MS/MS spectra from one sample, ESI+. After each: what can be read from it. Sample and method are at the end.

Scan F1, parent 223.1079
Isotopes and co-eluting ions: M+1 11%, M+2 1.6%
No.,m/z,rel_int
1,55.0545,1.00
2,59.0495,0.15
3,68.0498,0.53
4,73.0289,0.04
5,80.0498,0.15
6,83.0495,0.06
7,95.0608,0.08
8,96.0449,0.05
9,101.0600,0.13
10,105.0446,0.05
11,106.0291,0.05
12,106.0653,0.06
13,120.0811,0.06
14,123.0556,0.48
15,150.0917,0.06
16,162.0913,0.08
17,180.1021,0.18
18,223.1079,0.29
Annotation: Ion formula C11H15N2O3+; adduct and structure open. Observed at 3.8 min. CE 40.
Assigned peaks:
223.1079 precursor
180.1021 C10H14NO2+ (loss of HNCO)
162.0913 C10H12NO+ (loss of CH3NO2)
150.0917 C9H12NO+ (loss of C2H3NO2)
123.0556 C6H7N2O+ (loss of C5H8O2)
120.0811 C8H10N+ (loss of C3H5NO3)
106.0653 C7H8N+ (loss of C4H7NO3)
106.0291 C6H4NO+ (loss of C5H11NO2)
105.0446 C6H5N2+ (loss of C5H10O3)
101.0600 C5H9O2+ (loss of C6H6N2O)
96.0449 C5H6NO+ (loss of C6H9NO2)
95.0608 C5H7N2+ (loss of C6H8O3)
83.0495 C5H7O+ (loss of C6H8N2O2)
80.0498 C5H6N+ (loss of C6H9NO3)
73.0289 C3H5O2+ (loss of C8H10N2O)
68.0498 C4H6N+ (loss of C7H9NO3)
59.0495 C3H7O+ (loss of C8H8N2O2)
55.0545 C4H7+ (loss of C7H8N2O3)

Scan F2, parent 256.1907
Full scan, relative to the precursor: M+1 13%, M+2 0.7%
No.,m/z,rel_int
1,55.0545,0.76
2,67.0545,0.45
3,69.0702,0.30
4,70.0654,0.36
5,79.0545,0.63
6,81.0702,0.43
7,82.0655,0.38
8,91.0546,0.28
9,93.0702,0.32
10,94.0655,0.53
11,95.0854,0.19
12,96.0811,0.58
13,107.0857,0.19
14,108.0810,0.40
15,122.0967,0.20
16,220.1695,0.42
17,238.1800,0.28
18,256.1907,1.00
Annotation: Ion formula C14H26NO3+; adduct and structure open. Observed at 4.2 min. CE 40.
Assigned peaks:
256.1907 precursor
238.1800 C14H24NO2+ (loss of H2O)
220.1695 C14H22NO+ (loss of 2 H2O)
122.0967 C8H12N+ (loss of C6H14O3)
108.0810 C7H10N+ (loss of C7H16O3)
107.0857 C8H11+ (loss of C6H15NO3)
96.0811 C6H10N+ (loss of C8H16O3)
95.0854 C7H11+ (loss of C7H15NO3)
94.0655 C6H8N+ (loss of C8H18O3)
93.0702 C7H9+ (loss of C7H17NO3)
91.0546 C7H7+ (loss of C7H19NO3)
82.0655 C5H8N+ (loss of C9H18O3)
81.0702 C6H9+ (loss of C8H17NO3)
79.0545 C6H7+ (loss of C8H19NO3)
70.0654 C4H8N+ (loss of C10H18O3)
69.0702 C5H9+ (loss of C9H17NO3)
67.0545 C5H7+ (loss of C9H19NO3)
55.0545 C4H7+

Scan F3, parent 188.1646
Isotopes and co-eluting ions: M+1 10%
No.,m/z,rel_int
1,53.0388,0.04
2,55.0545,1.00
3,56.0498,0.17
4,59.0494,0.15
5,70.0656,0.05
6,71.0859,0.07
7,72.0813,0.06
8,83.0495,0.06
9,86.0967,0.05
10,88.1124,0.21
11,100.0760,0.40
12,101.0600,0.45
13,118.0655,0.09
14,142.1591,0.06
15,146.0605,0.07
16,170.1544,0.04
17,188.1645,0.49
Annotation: Ion formula C10H22NO2+; adduct and structure open. Observed at 4.0 min. CE 40.
Assigned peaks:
188.1645 precursor
170.1544 C10H20NO+ (loss of H2O)
142.1591 C9H20N+ (loss of CH2O2)
101.0600 C5H9O2+ (loss of C5H13N)
100.0760 C5H10NO+ (loss of C5H12O)
88.1124 C5H14N+ (loss of C5H8O2)
86.0967 C5H12N+ (loss of C5H10O2)
83.0495 C5H7O+ (loss of C5H15NO)
72.0813 C4H10N+ (loss of C6H12O2)
71.0859 C5H11+ (loss of C5H11NO2)
70.0656 C4H8N+ (loss of C6H14O2)
59.0494 C3H7O+ (loss of C7H15NO)
56.0498 C3H6N+ (loss of C7H16O2)
55.0545 C4H7+ (loss of C6H15NO2)
53.0388 C4H5+ (loss of C6H17NO2)

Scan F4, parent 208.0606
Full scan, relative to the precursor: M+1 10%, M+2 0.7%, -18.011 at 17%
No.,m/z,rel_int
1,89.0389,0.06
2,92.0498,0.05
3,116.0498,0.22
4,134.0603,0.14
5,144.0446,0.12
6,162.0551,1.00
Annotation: Likely formula C10H9NO4 ([M+H]+, ion C10H10NO4+). Class: Indoles and derivatives. Observed at 3.8 min. CE 40.
Assigned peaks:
162.0551 C9H8NO2+ (loss of CH2O2)
144.0446 C9H6NO+ (loss of CH2O2 + H2O)
134.0603 C8H8NO+ (loss of C2H2O3)
116.0498 C8H6N+ (loss of C2H4O4)
92.0498 C6H6N+ (loss of C4H4O4)
89.0389 C7H5+ (loss of C3H5NO4)
Candidates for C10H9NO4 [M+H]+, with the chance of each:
0.14 2-(7-hydroxy-2-oxo-1,3-dihydroindol-3-yl)acetic acid, O=C(O)CC1C(=O)Nc2c(O)cccc21
0.05 2-(6-hydroxy-2-oxo-1,3-dihydroindol-3-yl)acetic acid, O=C(O)CC1C(=O)Nc2cc(O)ccc21
0.03 2-(5-hydroxy-2-oxo-1,3-dihydroindol-3-yl)acetic acid, O=C(O)CC1C(=O)Nc2ccc(O)cc21 (in silico)
0.78 none of these

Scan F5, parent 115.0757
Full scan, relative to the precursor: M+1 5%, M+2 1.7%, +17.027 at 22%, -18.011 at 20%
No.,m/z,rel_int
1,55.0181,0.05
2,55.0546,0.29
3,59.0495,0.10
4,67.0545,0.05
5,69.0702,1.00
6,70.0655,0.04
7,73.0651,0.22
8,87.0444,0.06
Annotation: Likely formula C6H10O2 ([M+H]+, ion C6H11O2+). Class: Lactones. Observed at 4.0 min. CE 40.
Assigned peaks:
87.0444 C4H7O2+ (loss of C2H4)
73.0651 C4H9O+ (loss of C2H2O)
69.0702 C5H9+ (loss of CH2O2)
67.0545 C5H7+ (loss of CH4O2)
59.0495 C3H7O+ (loss of C3H4O)
55.0546 C4H7+ (loss of C2H4O2)
55.0181 C3H3O+ (loss of C3H8O)

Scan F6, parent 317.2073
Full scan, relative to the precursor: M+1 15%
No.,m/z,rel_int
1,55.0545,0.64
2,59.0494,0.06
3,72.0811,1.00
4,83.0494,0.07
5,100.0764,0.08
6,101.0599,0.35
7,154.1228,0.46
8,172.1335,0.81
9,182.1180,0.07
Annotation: Likely formula C15H28N2O5 ([M+H]+, ion C15H29N2O5+). Class: Carboxylic acids and derivatives. Observed at 3.7 min. CE 40.
Assigned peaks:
182.1180 C10H16NO2+ (loss of C5H13NO3)
172.1335 C9H18NO2+ (loss of C6H11NO3)
154.1228 C9H16NO+ (loss of C6H13NO4)
101.0599 C5H9O2+
100.0764 C5H10NO+
83.0494 C5H7O+
72.0811 C4H10N+
59.0494 C3H7O+
55.0545 C4H7+
Candidates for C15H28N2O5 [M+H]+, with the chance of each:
0.12 CCC(O)CC(=O)NC(C(=O)NC(C(=O)O)C(C)C)C(C)C (in silico)
0.88 none of these

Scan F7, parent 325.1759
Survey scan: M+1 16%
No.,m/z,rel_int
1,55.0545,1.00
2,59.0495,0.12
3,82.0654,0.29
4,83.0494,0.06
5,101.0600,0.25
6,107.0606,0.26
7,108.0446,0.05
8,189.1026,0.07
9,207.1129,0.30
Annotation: C16H25N2O5+ fits the precursor and fragments; [M+H]+ of C16H24N2O5. Structure not assigned. Observed at 3.5 min. CE 40.
Assigned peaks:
207.1129 C11H15N2O2+ (loss of C5H10O3)
189.1026 C11H13N2O+ (loss of C5H12O4)
108.0446 C6H6NO+
107.0606 C6H7N2+
101.0600 C5H9O2+
83.0494 C5H7O+
82.0654 C5H8N+
59.0495 C3H7O+
55.0545 C4H7+

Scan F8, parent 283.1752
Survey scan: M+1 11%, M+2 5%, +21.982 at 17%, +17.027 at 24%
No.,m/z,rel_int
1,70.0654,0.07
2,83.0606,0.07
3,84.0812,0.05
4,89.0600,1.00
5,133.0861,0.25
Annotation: C12H26O7, seen as [M+H]+; assigned to Hexaethylene glycol, OCCOCCOCCOCCOCCOCCO. Class: Organooxygen compounds. Observed at 4.0 min. CE 40.
Assigned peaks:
133.0861 C6H13O3+ (loss of C6H14O4)
89.0600 C4H9O2+ (loss of C8H18O5)
Candidates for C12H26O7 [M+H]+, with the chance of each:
0.92 Hexaethylene glycol, OCCOCCOCCOCCOCCOCCO
0.08 none of these

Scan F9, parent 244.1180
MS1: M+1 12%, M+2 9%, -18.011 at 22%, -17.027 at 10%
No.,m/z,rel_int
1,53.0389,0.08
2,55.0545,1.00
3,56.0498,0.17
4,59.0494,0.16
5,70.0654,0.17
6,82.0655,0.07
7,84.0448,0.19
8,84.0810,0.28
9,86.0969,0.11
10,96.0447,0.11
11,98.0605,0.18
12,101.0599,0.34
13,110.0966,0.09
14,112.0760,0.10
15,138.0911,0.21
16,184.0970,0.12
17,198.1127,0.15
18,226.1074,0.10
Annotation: Ion formula C11H18NO5+; adduct and structure open. Observed at 3.5 min. CE 40.
Assigned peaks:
226.1074 C11H16NO4+ (loss of H2O)
198.1127 C10H16NO3+ (loss of CH2O2)
184.0970 C9H14NO3+ (loss of C2H4O2)
138.0911 C8H12NO+ (loss of C3H6O4)
112.0760 C6H10NO+ (loss of C5H8O4)
110.0966 C7H12N+ (loss of C4H6O5)
101.0599 C5H9O2+ (loss of C6H9NO3)
98.0605 C5H8NO+ (loss of C6H10O4)
96.0447 C5H6NO+ (loss of C6H12O4)
86.0969 C5H12N+ (loss of C6H6O5)
84.0810 C5H10N+ (loss of C6H8O5)
84.0448 C4H6NO+ (loss of C7H12O4)
82.0655 C5H8N+ (loss of C6H10O5)
70.0654 C4H8N+ (loss of C7H10O5)
59.0494 C3H7O+ (loss of C8H11NO4)
56.0498 C3H6N+ (loss of C8H12O5)
55.0545 C4H7+ (loss of C7H11NO5)
53.0389 C4H5+ (loss of C7H13NO5)

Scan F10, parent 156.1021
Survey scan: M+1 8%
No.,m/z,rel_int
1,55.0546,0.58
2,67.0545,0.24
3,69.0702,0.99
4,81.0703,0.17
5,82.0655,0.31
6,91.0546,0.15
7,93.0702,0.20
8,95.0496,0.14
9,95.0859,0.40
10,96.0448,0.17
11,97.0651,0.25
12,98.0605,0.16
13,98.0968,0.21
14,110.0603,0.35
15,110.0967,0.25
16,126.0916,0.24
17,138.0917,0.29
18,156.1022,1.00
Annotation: Ion formula C8H14NO2+; adduct and structure open. Observed at 4.1 min. CE 40.
Assigned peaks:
156.1022 precursor
138.0917 C8H12NO+ (loss of H2O)
126.0916 C7H12NO+ (loss of CH2O)
110.0967 C7H12N+ (loss of CH2O2)
110.0603 C6H8NO+ (loss of C2H6O)
98.0968 C6H12N+ (loss of C2H2O2)
98.0605 C5H8NO+ (loss of C3H6O)
97.0651 C6H9O+ (loss of C2H5NO)
96.0448 C5H6NO+ (loss of C3H8O)
95.0859 C7H11+ (loss of CH3NO2)
95.0496 C6H7O+ (loss of C2H7NO)
93.0702 C7H9+ (loss of CH5NO2)
91.0546 C7H7+ (loss of CH7NO2)
82.0655 C5H8N+ (loss of C3H6O2)
81.0703 C6H9+ (loss of C2H5NO2)
69.0702 C5H9+ (loss of C3H5NO2)
67.0545 C5H7+ (loss of C3H7NO2)
55.0546 C4H7+ (loss of C4H7NO2)

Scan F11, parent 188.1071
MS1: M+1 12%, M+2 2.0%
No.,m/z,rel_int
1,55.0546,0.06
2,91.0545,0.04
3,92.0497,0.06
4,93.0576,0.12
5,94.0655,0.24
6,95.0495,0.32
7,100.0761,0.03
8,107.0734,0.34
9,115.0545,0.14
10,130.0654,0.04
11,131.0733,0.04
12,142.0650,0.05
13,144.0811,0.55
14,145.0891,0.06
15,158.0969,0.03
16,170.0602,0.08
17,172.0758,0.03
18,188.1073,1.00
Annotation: Ion formula C12H14NO+; adduct and structure open. Class: Pyridines and derivatives. Observed at 4.1 min. CE 40.
Assigned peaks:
188.1073 precursor
172.0758 C11H10NO+ (loss of CH4)
158.0969 C11H12N+ (loss of CH2O)
145.0891 C10H11N+•
144.0811 C10H10N+ (loss of C2H4O)
142.0650 C10H8N+ (loss of C2H6O)
130.0654 C9H8N+ (loss of C3H6O)
115.0545 C9H7+ (loss of C3H7NO)
107.0734 C7H9N+•
100.0761 C5H10NO+ (loss of C7H4)
95.0495 C6H7O+ (loss of C6H7N)
94.0655 C6H8N+ (loss of C6H6O)
93.0576 C6H7N+•
92.0497 C6H6N+ (loss of C6H8O)
91.0545 C7H7+ (loss of C5H7NO)
55.0546 C4H7+ (loss of C8H7NO)

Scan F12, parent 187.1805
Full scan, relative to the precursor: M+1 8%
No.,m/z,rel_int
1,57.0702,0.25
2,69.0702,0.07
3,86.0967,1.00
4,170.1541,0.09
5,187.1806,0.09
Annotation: Likely formula C10H22N2O ([M+H]+, ion C10H23N2O+). Observed at 3.6 min. CE 40.
Assigned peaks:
187.1806 precursor
170.1541 C10H20NO+ (loss of NH3)
86.0967 C5H12N+ (loss of C5H11NO)
69.0702 C5H9+ (loss of C5H14N2O)
57.0702 C4H9+ (loss of C6H14N2O)
Candidates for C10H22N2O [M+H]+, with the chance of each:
0.06 C5:0 Cadaverine, CCCCC(=O)NCCCCCN (in silico)
0.05 N-(5-aminopentyl)-3-methylbutanamide, CC(C)CC(=O)NCCCCCN (in silico)
0.89 none of these

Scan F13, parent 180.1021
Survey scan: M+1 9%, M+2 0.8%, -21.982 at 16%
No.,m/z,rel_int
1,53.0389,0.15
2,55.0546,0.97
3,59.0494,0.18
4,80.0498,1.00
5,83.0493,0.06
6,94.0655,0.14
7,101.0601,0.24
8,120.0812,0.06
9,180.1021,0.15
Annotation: Ion formula C10H14NO2+; adduct and structure open. Observed at 4.4 min. CE 40.
Assigned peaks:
180.1021 precursor
120.0812 C8H10N+ (loss of C2H4O2)
101.0601 C5H9O2+ (loss of C5H5N)
94.0655 C6H8N+ (loss of C4H6O2)
83.0493 C5H7O+ (loss of C5H7NO)
80.0498 C5H6N+ (loss of C5H8O2)
59.0494 C3H7O+ (loss of C7H7NO)
55.0546 C4H7+ (loss of C6H7NO2)
53.0389 C4H5+ (loss of C6H9NO2)
Candidates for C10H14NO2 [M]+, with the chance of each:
0.30 carboxybutylpyridinium, O=C(O)CCCC[n+]1ccccc1
0.70 none of these

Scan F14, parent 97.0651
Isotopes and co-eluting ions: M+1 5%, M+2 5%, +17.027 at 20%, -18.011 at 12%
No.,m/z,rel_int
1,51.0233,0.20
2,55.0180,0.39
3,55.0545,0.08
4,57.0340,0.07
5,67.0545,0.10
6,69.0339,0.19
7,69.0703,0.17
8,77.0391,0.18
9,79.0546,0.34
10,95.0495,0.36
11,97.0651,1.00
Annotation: Ion formula C6H9O+; adduct and structure open. Observed at 4.2 min. CE 40.
Assigned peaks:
97.0651 precursor
79.0546 C6H7+ (loss of H2O)
69.0703 C5H9+ (loss of CO)
69.0339 C4H5O+ (loss of C2H4)
67.0545 C5H7+ (loss of CH2O)
57.0340 C3H5O+ (loss of C3H4)
55.0545 C4H7+ (loss of C2H2O)
55.0180 C3H3O+ (loss of C3H6)
51.0233 C4H3+ (loss of C2H6O)

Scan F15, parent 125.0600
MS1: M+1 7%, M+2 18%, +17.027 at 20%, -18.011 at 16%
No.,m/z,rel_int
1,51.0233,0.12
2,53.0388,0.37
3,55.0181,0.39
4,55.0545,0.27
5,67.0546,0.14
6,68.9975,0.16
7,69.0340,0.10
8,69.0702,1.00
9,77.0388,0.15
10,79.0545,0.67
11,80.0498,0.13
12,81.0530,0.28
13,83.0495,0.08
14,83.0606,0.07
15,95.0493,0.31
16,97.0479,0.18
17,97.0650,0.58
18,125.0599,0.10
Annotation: Ion formula C7H9O2+; adduct and structure open. Observed at 4.2 min. CE 40.
Assigned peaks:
125.0599 precursor
97.0650 C6H9O+ (loss of CO)
95.0493 C6H7O+ (loss of CH2O)
83.0495 C5H7O+ (loss of C2H2O)
79.0545 C6H7+ (loss of CH2O2)
77.0388 C6H5+ (loss of CH4O2)
69.0702 C5H9+ (loss of C2O2)
69.0340 C4H5O+ (loss of C3H4O)
68.9975 C3HO2+ (loss of C4H8)
67.0546 C5H7+ (loss of C2H2O2)
55.0545 C4H7+ (loss of C3H2O2)
55.0181 C3H3O+ (loss of C4H6O)
53.0388 C4H5+ (loss of C3H4O2)
51.0233 C4H3+ (loss of C3H6O2)

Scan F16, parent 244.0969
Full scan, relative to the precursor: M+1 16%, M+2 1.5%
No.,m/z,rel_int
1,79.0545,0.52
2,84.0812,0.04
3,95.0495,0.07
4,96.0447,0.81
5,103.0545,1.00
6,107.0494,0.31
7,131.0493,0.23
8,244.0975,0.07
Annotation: Ion formula C14H14NO3+; adduct and structure open. Observed at 4.6 min. CE 40.
Assigned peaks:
244.0975 precursor
131.0493 C9H7O+ (loss of C5H7NO2)
107.0494 C7H7O+ (loss of C7H7NO2)
103.0545 C8H7+ (loss of C6H7NO3)
96.0447 C5H6NO+ (loss of C9H8O2)
95.0495 C6H7O+ (loss of C8H7NO2)
79.0545 C6H7+ (loss of C8H7NO3)
Candidates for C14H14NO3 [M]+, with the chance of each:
0.30 2-(3-hydroxypyridin-1-ium-1-yl)-3-phenylpropanoate, O=C(O)C(Cc1ccccc1)[n+]1cccc(O)c1
0.70 none of these

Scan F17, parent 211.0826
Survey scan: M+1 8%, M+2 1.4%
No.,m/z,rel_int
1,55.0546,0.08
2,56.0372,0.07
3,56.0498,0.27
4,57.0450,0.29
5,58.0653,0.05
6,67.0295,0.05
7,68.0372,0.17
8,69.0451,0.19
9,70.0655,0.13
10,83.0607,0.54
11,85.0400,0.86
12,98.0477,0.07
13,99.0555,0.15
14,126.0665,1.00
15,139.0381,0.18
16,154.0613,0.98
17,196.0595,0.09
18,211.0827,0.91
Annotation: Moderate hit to 1,3,7-trimethyluric acid, Cn1c(=O)c2c([nH]c(=O)n2C)n(C)c1=O; C8H10N4O3 as [M+H]+. The formula is firmer than the structure. Class: Organoheterocyclic compounds / Imidazopyrimidines. Observed at 3.4 min. CE 40.
Assigned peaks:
211.0827 precursor
154.0613 C6H8N3O2+ (loss of C2H3NO)
139.0381 C5H5N3O2+•
126.0665 C5H8N3O+ (loss of C3H3NO2)
99.0555 C4H7N2O+ (loss of C4H4N2O2)
85.0400 C3H5N2O+ (loss of C5H6N2O2)
83.0607 C4H7N2+ (loss of C4H4N2O3)
69.0451 C3H5N2+ (loss of C5H6N2O3)
67.0295 C3H3N2+ (loss of C5H8N2O3)
58.0653 C3H8N+ (loss of C5H3N3O3)
57.0450 C2H5N2+ (loss of C6H6N2O3)
56.0498 C3H6N+ (loss of C5H5N3O3)

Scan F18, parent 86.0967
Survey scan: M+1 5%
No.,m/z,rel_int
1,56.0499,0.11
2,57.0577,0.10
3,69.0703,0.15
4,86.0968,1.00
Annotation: Likely formula C5H11N ([M+H]+, ion C5H12N+). Observed at 4.3 min. CE 40.
Assigned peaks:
86.0968 precursor
69.0703 C5H9+ (loss of NH3)
56.0499 C3H6N+ (loss of C2H6)
Candidates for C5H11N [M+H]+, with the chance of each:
0.06 pentan-2-imine, CCCC(C)=N
0.06 2-methylbutan-1-imine, CCC(C)C=N
0.88 none of these

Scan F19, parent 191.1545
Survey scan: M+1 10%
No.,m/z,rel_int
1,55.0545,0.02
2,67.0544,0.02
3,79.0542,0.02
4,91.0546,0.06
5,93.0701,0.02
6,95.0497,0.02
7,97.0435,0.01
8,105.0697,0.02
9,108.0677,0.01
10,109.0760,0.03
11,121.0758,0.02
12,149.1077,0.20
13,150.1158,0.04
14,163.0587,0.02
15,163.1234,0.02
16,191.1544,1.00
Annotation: Ion formula C12H19N2+; adduct and structure open. Observed at 4.2 min. CE 40.
Assigned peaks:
191.1544 precursor
163.1234 C10H15N2+ (loss of C2H4)
150.1158 C9H14N2+•
149.1077 C9H13N2+ (loss of C3H6)
121.0758 C7H9N2+ (loss of C5H10)
109.0760 C6H9N2+ (loss of C6H10)
105.0697 C8H9+ (loss of C4H10N2)
93.0701 C7H9+ (loss of C5H10N2)
91.0546 C7H7+ (loss of C5H12N2)
79.0542 C6H7+ (loss of C6H12N2)
67.0544 C5H7+ (loss of C7H12N2)
55.0545 C4H7+ (loss of C8H12N2)

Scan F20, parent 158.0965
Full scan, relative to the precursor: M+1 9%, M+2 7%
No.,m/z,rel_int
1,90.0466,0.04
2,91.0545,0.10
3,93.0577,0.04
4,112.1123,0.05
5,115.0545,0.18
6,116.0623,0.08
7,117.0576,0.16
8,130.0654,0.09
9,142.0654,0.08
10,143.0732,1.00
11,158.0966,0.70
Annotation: Ion formula C11H12N+; adduct and structure open. Possibly formed in the source. Observed at 4.4 min. CE 40.
Assigned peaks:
158.0966 precursor
143.0732 C10H9N+•
142.0654 C10H8N+ (loss of CH4)
130.0654 C9H8N+ (loss of C2H4)
117.0576 C8H7N+•
115.0545 C9H7+ (loss of C2H5N)
91.0545 C7H7+ (loss of C4H5N)

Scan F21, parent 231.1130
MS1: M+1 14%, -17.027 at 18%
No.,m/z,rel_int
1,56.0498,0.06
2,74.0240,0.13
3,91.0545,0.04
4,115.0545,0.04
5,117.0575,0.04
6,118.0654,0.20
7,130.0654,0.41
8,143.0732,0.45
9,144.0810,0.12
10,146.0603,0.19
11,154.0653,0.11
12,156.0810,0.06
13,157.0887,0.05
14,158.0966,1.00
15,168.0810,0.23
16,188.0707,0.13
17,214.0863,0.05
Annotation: Tetrahydroharman-3-carboxylic acid, C13H14N2O2, [M+H]+, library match (level 2). SMILES CC1NC(C(=O)O)Cc2c1[nH]c1ccccc21. Compound class: Alkaloids and derivatives / Harmala alkaloids. Observed at 4.4 min. CE 40.
Assigned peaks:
214.0863 C13H12NO2+ (loss of NH3)
188.0707 C11H10NO2+ (loss of C2H5N)
168.0810 C12H10N+ (loss of CH5NO2)
158.0966 C11H12N+ (loss of C2H3NO2)
156.0810 C11H10N+ (loss of C2H5NO2)
154.0653 C11H8N+ (loss of C2H7NO2)
146.0603 C9H8NO+ (loss of C4H7NO)
144.0810 C10H10N+ (loss of C3H5NO2)
143.0732 C10H9N+•
130.0654 C9H8N+ indolylmethyl (quinolinium)
118.0654 C8H8N+ (loss of C5H7NO2)
115.0545 C9H7+ (loss of C4H8N2O2)
74.0240 C2H4NO2+ (loss of C11H11N)
56.0498 C3H6N+ (loss of C10H9NO2)

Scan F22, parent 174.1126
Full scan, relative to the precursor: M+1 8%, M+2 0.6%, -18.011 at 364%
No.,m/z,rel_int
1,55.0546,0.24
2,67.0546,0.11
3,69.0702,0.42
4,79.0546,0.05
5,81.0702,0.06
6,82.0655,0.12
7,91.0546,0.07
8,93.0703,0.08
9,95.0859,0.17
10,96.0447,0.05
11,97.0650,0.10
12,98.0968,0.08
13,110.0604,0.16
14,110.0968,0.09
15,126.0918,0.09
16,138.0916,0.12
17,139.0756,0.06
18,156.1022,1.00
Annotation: Likely formula C8H15NO3 ([M+H]+, ion C8H16NO3+). Observed at 4.0 min. CE 40.
Assigned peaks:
156.1022 C8H14NO2+ (loss of H2O)
139.0756 C8H11O2+ (loss of H2O + NH3)
138.0916 C8H12NO+ (loss of 2 H2O)
126.0918 C7H12NO+ (loss of CH4O2)
110.0968 C7H12N+ (loss of CH2O2 + H2O)
110.0604 C6H8NO+ (loss of C2H8O2)
98.0968 C6H12N+ (loss of C2H4O3)
97.0650 C6H9O+ (loss of C2H7NO2)
96.0447 C5H6NO+ (loss of C3H10O2)
95.0859 C7H11+ (loss of CH5NO3)
93.0703 C7H9+ (loss of CH7NO3)
91.0546 C7H7+ (loss of CH9NO3)
82.0655 C5H8N+ (loss of C3H8O3)
81.0702 C6H9+ (loss of C2H7NO3)
79.0546 C6H7+ (loss of C2H9NO3)
69.0702 C5H9+ (loss of C3H7NO3)
67.0546 C5H7+ (loss of C3H9NO3)
55.0546 C4H7+ (loss of C4H9NO3)

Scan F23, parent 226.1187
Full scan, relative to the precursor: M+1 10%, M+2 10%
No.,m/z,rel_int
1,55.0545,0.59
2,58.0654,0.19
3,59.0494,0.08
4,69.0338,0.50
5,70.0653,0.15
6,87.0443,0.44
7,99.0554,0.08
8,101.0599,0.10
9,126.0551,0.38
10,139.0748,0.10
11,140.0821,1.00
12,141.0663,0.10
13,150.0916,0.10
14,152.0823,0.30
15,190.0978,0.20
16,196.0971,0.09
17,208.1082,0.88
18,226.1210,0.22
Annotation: Tentative composition C10H16N3O3+. Observed at 3.3 min. CE 40.
Assigned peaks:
226.1210 precursor
208.1082 C10H14N3O2+ (loss of H2O)
190.0978 C10H12N3O+ (loss of 2 H2O)
152.0823 C7H10N3O+ (loss of C3H6O2)
150.0916 C9H12NO+ (loss of CH4N2O2)
141.0663 C6H9N2O2+ (loss of C4H7NO)
140.0821 C6H10N3O+ (loss of C4H6O2)
126.0551 C6H8NO2+ (loss of C4H8N2O)
101.0599 C5H9O2+ (loss of C5H7N3O)
99.0554 C4H7N2O+ (loss of C6H9NO2)
87.0443 C4H7O2+ (loss of C6H9N3O)
70.0653 C4H8N+ (loss of C6H8N2O3)
69.0338 C4H5O+ (loss of C6H11N3O2)
59.0494 C3H7O+ (loss of C7H9N3O2)
58.0654 C3H8N+ (loss of C7H8N2O3)
55.0545 C4H7+ (loss of C6H9N3O3)

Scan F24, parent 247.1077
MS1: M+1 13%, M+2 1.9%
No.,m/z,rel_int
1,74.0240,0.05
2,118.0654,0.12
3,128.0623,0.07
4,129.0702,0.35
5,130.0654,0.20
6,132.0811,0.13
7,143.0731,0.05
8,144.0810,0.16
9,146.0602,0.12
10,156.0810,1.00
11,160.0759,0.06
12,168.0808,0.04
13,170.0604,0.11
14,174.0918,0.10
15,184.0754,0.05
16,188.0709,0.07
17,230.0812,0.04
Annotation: Likely formula C13H14N2O3 ([M+H]+, ion C13H15N2O3+). Observed at 4.0 min. CE 40.
Assigned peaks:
230.0812 C13H12NO3+ (loss of NH3)
188.0709 C11H10NO2+ (loss of C2H5NO)
184.0754 C12H10NO+ (loss of CH5NO2)
174.0918 C11H12NO+ (loss of C2H3NO2)
170.0604 C11H8NO+ (loss of C2H7NO2)
168.0808 C12H10N+ (loss of CH5NO3)
160.0759 C10H10NO+ (loss of C3H5NO2)
156.0810 C11H10N+ (loss of C2H5NO3)
146.0602 C9H8NO+ (loss of C4H7NO2)
144.0810 C10H10N+ (loss of C3H5NO3)
132.0811 C9H10N+ (loss of C4H5NO3)
130.0654 C9H8N+ (loss of C4H7NO3)
129.0702 C10H9+ (loss of C3H6N2O3)
118.0654 C8H8N+ (loss of C5H7NO3)
74.0240 C2H4NO2+ (loss of C11H11NO)
Candidates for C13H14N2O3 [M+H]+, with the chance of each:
0.38 O=C(O)C1Cc2c([nH]c3ccccc23)C(CO)N1
0.04 3-(2-acetyl-1H-indol-3-yl)-2-aminopropanoic acid, CC(=O)c1[nH]c2ccccc2c1CC(N)C(=O)O
0.03 3-(3-acetylindol-3-yl)-2-aminopropanoic acid, CC(=O)C1(CC(N)C(=O)O)C=Nc2ccccc21
0.55 none of these

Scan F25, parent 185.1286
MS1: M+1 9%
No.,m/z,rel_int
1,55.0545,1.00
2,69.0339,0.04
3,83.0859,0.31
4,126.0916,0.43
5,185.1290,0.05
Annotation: Ion formula C9H17N2O2+; adduct and structure open. Observed at 4.3 min. CE 40.
Assigned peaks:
185.1290 precursor
126.0916 C7H12NO+ (loss of C2H5NO)
83.0859 C6H11+ (loss of C3H6N2O2)
69.0339 C4H5O+ (loss of C5H12N2O)
55.0545 C4H7+ (loss of C5H10N2O2)

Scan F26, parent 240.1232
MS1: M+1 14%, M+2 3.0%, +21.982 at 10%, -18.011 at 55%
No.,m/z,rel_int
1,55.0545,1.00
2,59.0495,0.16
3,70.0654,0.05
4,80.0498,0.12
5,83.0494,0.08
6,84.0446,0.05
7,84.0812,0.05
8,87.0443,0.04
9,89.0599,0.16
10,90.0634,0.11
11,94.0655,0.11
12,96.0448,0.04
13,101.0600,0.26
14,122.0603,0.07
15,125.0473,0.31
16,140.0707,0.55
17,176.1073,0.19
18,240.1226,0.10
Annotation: Ion formula C12H18NO4+; adduct and structure open. Observed at 3.4 min. CE 40.
Assigned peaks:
240.1226 precursor
176.1073 C11H14NO+ (loss of CH2O2 + H2O)
140.0707 C7H10NO2+ (loss of C5H8O2)
125.0473 C6H7NO2+•
122.0603 C7H8NO+ (loss of C5H10O3)
101.0600 C5H9O2+ (loss of C7H9NO2)
96.0448 C5H6NO+ (loss of C7H12O3)
94.0655 C6H8N+ (loss of C6H10O4)
89.0599 C4H9O2+ (loss of C8H9NO2)
87.0443 C4H7O2+ (loss of C8H11NO2)
84.0812 C5H10N+ (loss of C7H8O4)
84.0446 C4H6NO+ (loss of C8H12O3)
83.0494 C5H7O+ (loss of C7H11NO3)
80.0498 C5H6N+ (loss of C7H12O4)
70.0654 C4H8N+ (loss of C8H10O4)
59.0495 C3H7O+ (loss of C9H11NO3)
55.0545 C4H7+ (loss of C8H11NO4)
Candidates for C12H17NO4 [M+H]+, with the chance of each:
0.11 CCc1c(O)c(=O)ccn1CCCCC(=O)O (in silico)
0.89 none of these

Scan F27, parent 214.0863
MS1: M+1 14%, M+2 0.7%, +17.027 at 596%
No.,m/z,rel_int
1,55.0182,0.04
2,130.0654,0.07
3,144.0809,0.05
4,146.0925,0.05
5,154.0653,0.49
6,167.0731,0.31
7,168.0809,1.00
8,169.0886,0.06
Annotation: Likely formula C13H11NO2 ([M+H]+, ion C13H12NO2+). Observed at 4.4 min. CE 40.
Assigned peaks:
168.0809 C12H10N+ (loss of CH2O2)
167.0731 C12H9N+•
154.0653 C11H8N+ (loss of C2H4O2)
144.0809 C10H10N+ (loss of C3H2O2)
130.0654 C9H8N+ (loss of C4H4O2)
55.0182 C3H3O+ (loss of C10H9NO)
Candidates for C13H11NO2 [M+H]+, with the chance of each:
0.07 5-(1H-indol-3-yl)penta-2,4-dienoic acid, O=C(O)C=CC=Cc1c[nH]c2ccccc12
0.05 2-(3H-pyrrolo[1,2-a]indol-3-yl)acetic acid, O=C(O)CC1C=Cn2c1cc1ccccc12
0.88 none of these

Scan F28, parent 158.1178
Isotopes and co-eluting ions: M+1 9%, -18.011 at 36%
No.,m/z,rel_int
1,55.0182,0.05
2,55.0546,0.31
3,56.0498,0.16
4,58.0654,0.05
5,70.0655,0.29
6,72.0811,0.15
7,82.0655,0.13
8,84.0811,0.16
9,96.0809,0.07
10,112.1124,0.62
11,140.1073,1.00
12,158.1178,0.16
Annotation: Likely formula C8H15NO2 ([M+H]+, ion C8H16NO2+). Observed at 3.6 min. CE 40.
Assigned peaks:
158.1178 precursor
140.1073 C8H14NO+ (loss of H2O)
112.1124 C7H14N+ (loss of CH2O2)
96.0809 C6H10N+ (loss of C2H6O2)
84.0811 C5H10N+ (loss of C3H6O2)
82.0655 C5H8N+ (loss of C3H8O2)
72.0811 C4H10N+ (loss of C4H6O2)
70.0655 C4H8N+ (loss of C4H8O2)
58.0654 C3H8N+ (loss of C5H8O2)
56.0498 C3H6N+ (loss of C5H10O2)
55.0546 C4H7+ (loss of C4H9NO2)
55.0182 C3H3O+ (loss of C5H13NO)

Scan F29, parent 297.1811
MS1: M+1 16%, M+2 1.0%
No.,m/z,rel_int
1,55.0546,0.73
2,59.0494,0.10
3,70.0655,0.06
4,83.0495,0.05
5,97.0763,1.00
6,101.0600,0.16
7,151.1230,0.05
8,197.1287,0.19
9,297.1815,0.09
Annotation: Tentative composition C15H25N2O4+. Observed at 3.9 min. CE 40.
Assigned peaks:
297.1815 precursor
197.1287 C10H17N2O2+ (loss of C5H8O2)
151.1230 C9H15N2+ (loss of C6H10O4)
101.0600 C5H9O2+ (loss of C10H16N2O2)
97.0763 C5H9N2+
83.0495 C5H7O+
70.0655 C4H8N+
59.0494 C3H7O+
55.0546 C4H7+

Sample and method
Organism or sample type: Homo sapiens
Acquired on: Thermo Fusion Tribrid Orbitrap
Extract: 80% methanol with 0.1% formic acid
Material: feces
Run details: chromatography: Reversed phase; BEH C18 column (2.1 × 100 mm, 1.7 µm particle size; ); treatment: defined diet
Title: Global profiling for human feces
